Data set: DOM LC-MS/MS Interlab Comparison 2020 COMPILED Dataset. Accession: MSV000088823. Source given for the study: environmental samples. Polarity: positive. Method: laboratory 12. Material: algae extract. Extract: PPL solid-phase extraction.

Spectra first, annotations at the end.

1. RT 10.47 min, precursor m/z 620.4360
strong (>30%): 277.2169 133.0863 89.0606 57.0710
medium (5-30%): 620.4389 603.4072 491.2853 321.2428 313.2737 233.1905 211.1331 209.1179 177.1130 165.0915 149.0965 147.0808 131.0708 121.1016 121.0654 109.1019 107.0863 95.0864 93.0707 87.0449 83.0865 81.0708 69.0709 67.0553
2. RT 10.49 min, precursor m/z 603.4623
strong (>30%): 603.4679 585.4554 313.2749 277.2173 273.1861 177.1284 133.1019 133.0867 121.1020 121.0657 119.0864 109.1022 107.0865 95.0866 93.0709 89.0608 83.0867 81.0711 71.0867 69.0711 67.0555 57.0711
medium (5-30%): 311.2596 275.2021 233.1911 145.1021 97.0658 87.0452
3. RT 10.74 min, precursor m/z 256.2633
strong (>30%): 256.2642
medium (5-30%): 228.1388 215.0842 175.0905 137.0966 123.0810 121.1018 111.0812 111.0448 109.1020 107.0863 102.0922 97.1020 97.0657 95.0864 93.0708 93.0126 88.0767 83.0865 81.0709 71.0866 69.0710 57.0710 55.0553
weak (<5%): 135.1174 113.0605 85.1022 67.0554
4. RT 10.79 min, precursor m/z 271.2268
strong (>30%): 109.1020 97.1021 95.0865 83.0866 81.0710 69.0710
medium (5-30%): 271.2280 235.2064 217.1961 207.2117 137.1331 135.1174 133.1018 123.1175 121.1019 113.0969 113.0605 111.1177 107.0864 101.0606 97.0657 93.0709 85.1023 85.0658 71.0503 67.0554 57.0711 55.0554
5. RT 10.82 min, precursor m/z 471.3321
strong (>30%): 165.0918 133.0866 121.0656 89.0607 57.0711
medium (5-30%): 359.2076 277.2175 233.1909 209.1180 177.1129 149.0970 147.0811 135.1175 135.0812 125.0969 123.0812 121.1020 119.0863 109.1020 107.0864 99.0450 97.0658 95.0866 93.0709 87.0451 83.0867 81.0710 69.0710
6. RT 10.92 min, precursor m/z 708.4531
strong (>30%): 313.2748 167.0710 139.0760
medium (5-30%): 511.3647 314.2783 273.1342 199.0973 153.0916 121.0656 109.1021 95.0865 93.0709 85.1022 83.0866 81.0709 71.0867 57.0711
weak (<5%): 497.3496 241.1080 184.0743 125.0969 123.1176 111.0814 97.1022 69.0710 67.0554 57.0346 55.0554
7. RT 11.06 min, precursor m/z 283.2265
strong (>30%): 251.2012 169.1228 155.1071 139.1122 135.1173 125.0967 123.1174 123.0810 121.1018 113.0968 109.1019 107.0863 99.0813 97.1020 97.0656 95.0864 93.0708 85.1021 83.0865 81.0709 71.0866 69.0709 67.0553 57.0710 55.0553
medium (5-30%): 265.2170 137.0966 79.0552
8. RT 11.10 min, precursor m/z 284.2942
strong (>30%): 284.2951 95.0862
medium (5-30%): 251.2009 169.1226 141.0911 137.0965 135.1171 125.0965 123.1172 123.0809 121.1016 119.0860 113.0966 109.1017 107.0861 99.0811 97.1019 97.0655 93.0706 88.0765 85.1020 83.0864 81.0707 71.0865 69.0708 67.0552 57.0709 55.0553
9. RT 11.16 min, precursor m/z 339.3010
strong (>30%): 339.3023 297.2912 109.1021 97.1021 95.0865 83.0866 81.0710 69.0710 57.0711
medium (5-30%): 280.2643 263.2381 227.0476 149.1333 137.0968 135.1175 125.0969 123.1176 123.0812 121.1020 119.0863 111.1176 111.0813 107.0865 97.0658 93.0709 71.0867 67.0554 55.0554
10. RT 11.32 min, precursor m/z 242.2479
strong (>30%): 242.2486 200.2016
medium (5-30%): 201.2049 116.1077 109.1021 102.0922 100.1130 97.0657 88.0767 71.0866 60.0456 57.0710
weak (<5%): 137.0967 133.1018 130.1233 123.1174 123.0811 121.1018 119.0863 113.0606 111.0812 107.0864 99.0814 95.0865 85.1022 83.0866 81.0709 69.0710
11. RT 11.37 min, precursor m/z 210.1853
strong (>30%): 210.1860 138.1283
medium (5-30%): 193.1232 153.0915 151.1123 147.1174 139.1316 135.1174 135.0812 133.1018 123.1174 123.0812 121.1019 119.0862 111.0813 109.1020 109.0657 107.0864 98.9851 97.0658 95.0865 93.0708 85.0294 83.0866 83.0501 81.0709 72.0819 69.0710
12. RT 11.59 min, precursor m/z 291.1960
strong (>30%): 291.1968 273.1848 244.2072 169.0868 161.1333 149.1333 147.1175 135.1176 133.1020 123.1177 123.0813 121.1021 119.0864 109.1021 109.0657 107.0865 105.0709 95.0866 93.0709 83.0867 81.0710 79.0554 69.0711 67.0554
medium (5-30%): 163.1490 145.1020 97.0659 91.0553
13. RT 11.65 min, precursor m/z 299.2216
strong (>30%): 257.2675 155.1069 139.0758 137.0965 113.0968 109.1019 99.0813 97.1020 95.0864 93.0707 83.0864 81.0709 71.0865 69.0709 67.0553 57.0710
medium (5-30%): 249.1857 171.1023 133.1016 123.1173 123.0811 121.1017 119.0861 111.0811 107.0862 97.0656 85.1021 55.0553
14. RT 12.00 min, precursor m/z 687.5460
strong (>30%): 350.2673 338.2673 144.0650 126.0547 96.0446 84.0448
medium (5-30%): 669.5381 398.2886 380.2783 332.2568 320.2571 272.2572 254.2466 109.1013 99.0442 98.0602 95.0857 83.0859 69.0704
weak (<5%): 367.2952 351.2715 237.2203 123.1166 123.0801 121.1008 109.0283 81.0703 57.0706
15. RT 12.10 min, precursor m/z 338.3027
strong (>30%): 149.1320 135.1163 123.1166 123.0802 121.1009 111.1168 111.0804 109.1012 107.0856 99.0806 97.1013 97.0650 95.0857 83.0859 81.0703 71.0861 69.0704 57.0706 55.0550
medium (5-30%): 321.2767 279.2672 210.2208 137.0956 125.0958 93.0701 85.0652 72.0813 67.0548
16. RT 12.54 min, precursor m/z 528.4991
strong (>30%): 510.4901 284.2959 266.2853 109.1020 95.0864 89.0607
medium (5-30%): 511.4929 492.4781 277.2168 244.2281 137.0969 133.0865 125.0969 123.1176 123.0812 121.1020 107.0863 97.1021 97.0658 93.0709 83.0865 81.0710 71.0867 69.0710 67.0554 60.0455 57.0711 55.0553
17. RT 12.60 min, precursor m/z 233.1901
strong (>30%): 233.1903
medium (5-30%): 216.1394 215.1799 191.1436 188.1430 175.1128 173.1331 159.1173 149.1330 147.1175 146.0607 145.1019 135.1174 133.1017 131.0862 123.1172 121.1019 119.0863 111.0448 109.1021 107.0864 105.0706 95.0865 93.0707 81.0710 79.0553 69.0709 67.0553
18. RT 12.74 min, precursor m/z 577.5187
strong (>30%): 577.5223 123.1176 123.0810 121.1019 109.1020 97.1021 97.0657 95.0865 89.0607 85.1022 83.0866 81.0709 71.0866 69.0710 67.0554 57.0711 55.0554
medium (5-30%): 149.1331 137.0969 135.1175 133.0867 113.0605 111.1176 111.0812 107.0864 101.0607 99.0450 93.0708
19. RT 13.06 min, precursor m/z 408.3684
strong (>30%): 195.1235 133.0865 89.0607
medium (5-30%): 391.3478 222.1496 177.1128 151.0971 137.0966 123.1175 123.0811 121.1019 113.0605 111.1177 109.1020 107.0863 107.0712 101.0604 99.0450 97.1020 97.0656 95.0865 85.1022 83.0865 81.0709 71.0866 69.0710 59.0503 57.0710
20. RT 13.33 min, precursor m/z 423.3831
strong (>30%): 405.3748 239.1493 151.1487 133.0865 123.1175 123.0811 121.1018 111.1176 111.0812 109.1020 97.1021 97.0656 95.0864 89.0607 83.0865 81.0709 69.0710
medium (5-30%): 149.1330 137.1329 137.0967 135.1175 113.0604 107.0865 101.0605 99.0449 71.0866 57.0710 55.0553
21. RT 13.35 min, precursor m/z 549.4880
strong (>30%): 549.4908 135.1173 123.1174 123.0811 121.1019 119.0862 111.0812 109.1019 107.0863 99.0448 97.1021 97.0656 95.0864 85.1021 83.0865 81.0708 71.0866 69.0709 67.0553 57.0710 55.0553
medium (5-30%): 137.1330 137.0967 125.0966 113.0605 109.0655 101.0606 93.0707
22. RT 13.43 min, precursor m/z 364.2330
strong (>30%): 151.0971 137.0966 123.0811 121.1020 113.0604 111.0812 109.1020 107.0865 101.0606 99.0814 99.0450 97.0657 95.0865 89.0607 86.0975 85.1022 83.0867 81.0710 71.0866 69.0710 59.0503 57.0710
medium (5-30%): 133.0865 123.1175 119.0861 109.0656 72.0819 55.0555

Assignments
1 (620.4360): C32H62NO10+; most likely C32H58O10 as [M+NH4]+. No structure assigned.
Structure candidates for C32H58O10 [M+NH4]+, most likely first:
Igepal CA, CC(C)(C)CC(C)(C)c1ccc(OCCOCCOCCOCCOCCOCCOCCOCCOCCO)cc1 0.48
CCCCCCCCc1ccc(OCCOCCOCCOCCOCCOCCOCCOCCOCCO)cc1 0.10
other 0.42
2 (603.4623): The ion is C37H63O6+.
3 (256.2633): C16H34NO+; most likely C16H33NO as [M+H]+. No structure assigned.
4 (271.2268): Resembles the [M+H-H2O]+ spectrum of FA 16:1 (m/z 237.2213); the precursor differs by +H2O2. That gives C16H31O3+. Reads as two hydroxyls across a double bond. The link is tentative.
5 (471.3321): C26H47O7+; most likely C26H46O7 as [M+H]+. No structure assigned.
Structure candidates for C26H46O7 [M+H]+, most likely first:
CC(C)(C)CC(C)(C)c1ccc(OCCOCCOCCOCCOCCOCCO)cc1 0.47
CCCCCCCCc1ccc(OCCOCCOCCOCCOCCOCCO)cc1 0.04
other 0.49
6 (708.4531): C35H66NO13+; most likely C35H62O13 as [M+NH4]+. No structure assigned.
7 (283.2265): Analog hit: FA 16:1 | [M+H-H2O]+ | delta +46.0055 | +CH2O2. Ion formula C17H31O3+. The formula is firmer than the structure.
8 (284.2942): The ion is C18H38NO+.
9 (339.3010): The ion is C20H39N2O2+. Another ion of the same compound would help confirm this.
10 (242.2479): C15H32NO+; most likely C15H31NO as [M+H]+. No structure assigned.
11 (210.1853): The ion is C13H24NO+.
12 (291.1960): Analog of FA 18:4; mass difference +13.9793, +O -H2. Formula C18H26O3, [M+H]+. Likely change: CH2 oxidized to a carbonyl. The formula is firmer than the structure.
13 (299.2216): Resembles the [M+H]+ spectrum of FA 18:2;O (m/z 297.2424); the precursor differs by +O -CH2. Formula C17H30O4, [M+H]+. The scaffold is a hypothesis.
14 (687.5460): Best formula C38H67FN8O2 as [M+H]+; not identified further.
15 (338.3027): The ion is C19H41NNaO2+. Another ion of the same compound would help confirm this.
16 (528.4991): The ion is C32H66NO4+.
17 (233.1901): The ion is C16H25O+.
18 (577.5187): The ion is C37H69O4+.
19 (408.3684): C22H50NO5+; most likely C22H46O5 as [M+NH4]+. No structure assigned.
Structure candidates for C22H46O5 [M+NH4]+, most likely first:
2-[2-[2-(2-tetradecoxyethoxy)ethoxy]ethoxy]ethanol, CCCCCCCCCCCCCCOCCOCCOCCOCCO 0.44
other 0.56
20 (423.3831): C27H51O3+; most likely C27H50O3 as [M+H]+. No structure assigned.
21 (549.4880): The ion is C35H65O4+. Likely class: Glycerolipids.
22 (364.2330): The ion is C17H34NO7+.
